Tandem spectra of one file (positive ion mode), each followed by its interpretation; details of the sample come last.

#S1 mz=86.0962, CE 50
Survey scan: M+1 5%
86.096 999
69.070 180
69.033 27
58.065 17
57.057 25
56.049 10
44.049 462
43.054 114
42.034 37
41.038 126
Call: Ion formula C5H12N+; adduct and structure open. Possibly formed in the source. Estimated probability 1.00. tR 18.2 min.
Assigned peaks: 86.096: C5H12N+ precursor; 69.070: C5H9+; 44.049: C2H6N+; 43.054: C3H7+; 42.034: C2H4N+; 41.038: C3H5+

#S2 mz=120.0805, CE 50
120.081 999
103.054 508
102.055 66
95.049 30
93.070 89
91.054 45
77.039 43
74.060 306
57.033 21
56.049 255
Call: Ion formula C8H10N+; adduct and structure open. Possibly formed in the source. Estimated probability 1.00. tR 18.2 min.
Assigned peaks: 120.081: C8H10N+ precursor; 103.054: C8H7+; 93.070: C7H9+; 91.054: C7H7+; 77.039: C6H5+; 56.049: C3H6N+

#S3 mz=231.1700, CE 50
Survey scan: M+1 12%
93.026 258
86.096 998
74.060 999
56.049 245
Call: C11H23N2O3+; most likely C11H22N2O3 as [M+H]+. No structure assigned. Likely class: Carboxylic acids and derivatives. Estimated probability 0.96. tR 18.2 min.
Assigned peaks: 86.096: C5H12N+; 74.060: C3H8NO+; 56.049: C3H6N+

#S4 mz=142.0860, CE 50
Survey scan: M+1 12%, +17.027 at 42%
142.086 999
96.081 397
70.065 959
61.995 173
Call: Ion formula C7H12NO2+; adduct and structure open. Estimated probability 0.99. tR 18.2 min.
Assigned peaks: 142.086: C7H12NO2+ precursor; 96.081: C6H10N+; 70.065: C4H8N+

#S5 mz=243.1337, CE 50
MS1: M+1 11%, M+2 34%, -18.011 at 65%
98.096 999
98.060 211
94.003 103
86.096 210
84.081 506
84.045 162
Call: Ion formula C11H19N2O4+; adduct and structure open. Estimated probability 0.99. tR 18.2 min.
Assigned peaks: 98.096: C6H12N+; 98.060: C5H8NO+; 86.096: C5H12N+; 84.081: C5H10N+; 84.045: C4H6NO+

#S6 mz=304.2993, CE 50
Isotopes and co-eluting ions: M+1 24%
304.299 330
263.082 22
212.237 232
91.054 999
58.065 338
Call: Benzododecinium, CCCCCCCCCCCC[N+](C)(C)Cc1ccccc1 or a close isomer (C21H38N, [M]+). Likely class: Benzene and substituted derivatives. Estimated probability 0.97. tR 18.2 min.
Assigned peaks: 304.299: C21H38N+ precursor; 212.237: C14H30N+; 91.054: C7H7+; 58.065: C3H8N+
Structure candidates for C21H38N [M]+, most likely first: Benzododecinium, CCCCCCCCCCCC[N+](C)(C)Cc1ccccc1 97%; not listed 3%

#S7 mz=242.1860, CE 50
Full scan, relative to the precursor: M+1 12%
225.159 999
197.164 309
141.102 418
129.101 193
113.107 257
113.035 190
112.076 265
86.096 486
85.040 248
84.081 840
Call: C12H24N3O2+; most likely C12H23N3O2 as [M+H]+. No structure assigned. Estimated probability 0.73. tR 18.2 min.
Assigned peaks: 225.159: C12H21N2O2+; 141.102: C7H13N2O+; 129.101: C6H13N2O+; 113.107: C6H13N2+; 113.035: C4H5N2O2+; 112.076: C6H10NO+; 86.096: C5H12N+; 85.040: C3H5N2O+; 84.081: C5H10N+
Structure candidates for C12H23N3O2 [M+H]+, most likely first: 3-(4-aminobutyl)-6-(2-methylpropyl)piperazine-2,5-dione, CC(C)CC1NC(=O)C(CCCCN)NC1=O 23%; 3-(4-aminobutyl)-6-[(2S)-butan-2-yl]piperazine-2,5-dione, CCC(C)C1NC(=O)C(CCCCN)NC1=O (in silico) 4%; not listed 73%

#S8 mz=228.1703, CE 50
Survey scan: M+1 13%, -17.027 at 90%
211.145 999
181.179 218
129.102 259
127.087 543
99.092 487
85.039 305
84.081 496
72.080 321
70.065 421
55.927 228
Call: Ion formula C11H22N3O2+; adduct and structure open. Estimated probability 0.97. tR 18.2 min.
Assigned peaks: 211.145: C11H19N2O2+; 129.102: C6H13N2O+; 127.087: C6H11N2O+; 99.092: C5H11N2+; 85.039: C3H5N2O+; 84.081: C5H10N+; 72.080: C4H10N+; 70.065: C4H8N+

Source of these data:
Species: Escherichia coli
Instrument: Thermo Orbitrap Exploris 240
This injection: dose: 4x MIC; material: culture supernatant; strain: clinical isolate; time: 0 h
Study: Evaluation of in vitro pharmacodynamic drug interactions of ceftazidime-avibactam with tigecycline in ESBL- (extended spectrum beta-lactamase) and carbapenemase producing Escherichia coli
